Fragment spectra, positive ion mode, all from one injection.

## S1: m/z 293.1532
293.155 100 C20H21O2+ precursor
185.096 17 C13H13O+
173.096 7 C12H13O+
171.081 4 C12H11O+
161.096 30 C11H13O+
159.081 18 C11H11O+
147.081 25 C10H11O+
135.081 7 C9H11O+
134.068 4
133.065 96 C9H9O+
121.065 7 C8H9O+
107.049 36 C7H7O+
-> The ion is C20H21O2+. Observed at 3.3 min.

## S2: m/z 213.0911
213.092 20 C14H13O2+ precursor
195.081 8 C14H11O+
177.070 3
167.085 7 C13H11+
149.941 7
120.058 2
119.049 100 C8H7O+
107.049 5 C7H7O+
95.049 3
91.054 40 C7H7+
88.076 7
84.960 3
-> The ion is C14H13O2+. Class: Stilbenes. Observed at 3.3 min.

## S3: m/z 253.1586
253.160 100 C18H21O+ precursor
185.096 4 C13H13O+
171.080 6 C12H11O+
159.081 18 C11H11O+
157.065 53 C11H9O+
145.065 17 C10H9O+
133.065 16 C9H9O+
121.101 15 C9H13+
107.085 5 C8H11+
107.049 48 C7H7O+
75.002 4
64.914 3
-> The ion is C18H21O+. Class: Steroids and steroid derivatives. Observed at 3.4 min.

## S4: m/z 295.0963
201.055 14 C12H9O3+
157.065 100 C11H9O+
146.977 2
107.049 31 C7H7O+
-> The ion is C18H15O4+. Observed at 3.5 min.

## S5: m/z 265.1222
265.122 64 C18H17O2+ precursor
250.099 7
237.091 2
236.083 4
223.075 5 C15H11O2+
210.067 3
171.080 11 C12H11O+
157.065 4
133.065 17 C9H9O+
121.065 22 C8H9O+
108.052 3
107.049 100 C7H7O+
-> The ion is C18H17O2+. Observed at 3.5 min.
Possible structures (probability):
- 5,6,11,12-tetrahydrochrysene-2,8-diol, Oc1ccc2c(c1)CCC1=C2CCc2cc(O)ccc21 as [M+H]+, p=6%
- 3'-methyl-2,2'-spirobi[1,3-dihydroindene]-1',5,5'-triol, CC1c2cc(O)ccc2C(O)C12Cc1ccc(O)cc1C2 as [M+H-H2O]+, p=4%
- something else, p=90%

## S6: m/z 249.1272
249.128 100 C18H17O+ precursor
234.104 5
231.082 4
221.096 39 C16H13O+
220.088 13 C16H12O+•
207.081 9 C15H11O+
171.081 4 C12H11O+
155.085 5 C12H11+
145.065 4 C10H9O+
133.065 20 C9H9O+
121.065 4 C8H9O+
117.070 20 C9H9+
107.049 35 C7H7O+
105.070 21 C8H9+
91.054 94 C7H7+
66.003 3
-> The ion is C18H17O+. Observed at 3.5 min.

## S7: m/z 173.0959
173.096 100 C12H13O+ precursor
171.057 3
158.073 10 C11H10O+•
155.086 6 C12H11+
150.014 6
149.940 5
146.104 1
145.101 18 C11H13+
145.065 32 C10H9O+
144.057 7 C10H8O+•
143.085 2 C11H11+
132.057 1
132.003 1
131.049 6 C9H7O+
130.078 1
129.070 1
122.019 4
117.070 6 C9H9+
107.049 4 C7H7O+
105.070 2 C8H9+
90.903 2
56.965 2
-> The ion is C12H13O+. Observed at 3.6 min.

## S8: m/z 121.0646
121.065 100 C8H9O+ precursor
104.057 2
103.054 45 C8H7+
95.049 5 C6H7O+
94.073 2
93.070 44 C7H9+
92.058 1
91.054 31 C7H7+
81.034 1
55.018 1
53.039 3 C4H5+
-> The ion is C8H9O+. May be an in-source fragment. Observed at 3.7 min.

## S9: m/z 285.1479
267.138 6 C18H19O2+
173.096 5 C12H13O+
159.081 19 C11H11O+
147.080 19 C10H11O+
145.065 3
135.080 4
133.065 33 C9H9O+
121.065 10 C8H9O+
108.053 3
107.049 100 C7H7O+
-> The ion is C18H21O3+. Observed at 3.7 min.
Possible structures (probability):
- Enterodiol, OCC(Cc1cccc(O)c1)C(CO)Cc1cccc(O)c1 as [M+H-H2O]+, p=44%
- Oc1cccc(CC2COCC2Cc2cccc(O)c2)c1 as [M+H]+, p=21%
- something else, p=35%

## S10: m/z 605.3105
285.147 4
268.141 5
267.138 56 C18H19O2+
173.096 8 C12H13O+
161.096 2
159.081 25 C11H11O+
147.080 22 C10H11O+
145.065 2
135.081 6 C9H11O+
133.065 35 C9H9O+
121.065 10 C8H9O+
108.053 3
107.049 100 C7H7O+
-> The ion is C36H45O8+. Observed at 3.7 min.
Possible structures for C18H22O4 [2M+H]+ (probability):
- Enterodiol, OCC(Cc1cccc(O)c1)C(CO)Cc1cccc(O)c1, p=30%
- something else, p=70%

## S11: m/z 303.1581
267.138 10 C18H19O2+
173.096 6 C12H13O+
159.080 20 C11H11O+
147.080 22 C10H11O+
145.065 2
135.080 5 C9H11O+
133.065 34 C9H9O+
121.065 12 C8H9O+
108.052 4
107.049 100 C7H7O+
-> Ion C18H23O4+, likely [M+H]+ of C18H22O4; structure open. Observed at 3.7 min.

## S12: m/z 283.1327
283.133 4 C18H19O3+ precursor
265.122 16 C18H17O2+
171.080 15 C12H11O+
158.072 5
157.065 11 C11H9O+
147.080 15 C10H11O+
146.068 6
145.065 98 C10H9O+
134.068 5
133.065 67 C9H9O+
121.065 31 C8H9O+
108.052 4
107.049 100 C7H7O+
105.070 6 C8H9+
-> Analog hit: Enterodiol | OCC(Cc1cccc(O)c1)C(CO)Cc1cccc(O)c1 | [M+H-H2O]+ | delta -2.0157 | -H2. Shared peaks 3, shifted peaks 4. That gives C18H19O3+. The scaffold is a hypothesis. Observed at 3.8 min.

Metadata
Instrument: Q Exactive
Preparation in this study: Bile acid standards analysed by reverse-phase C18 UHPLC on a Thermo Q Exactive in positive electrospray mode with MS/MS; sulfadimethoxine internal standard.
Run type: standard
Method: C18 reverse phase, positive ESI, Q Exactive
Dataset: ONR Primary Bile acids
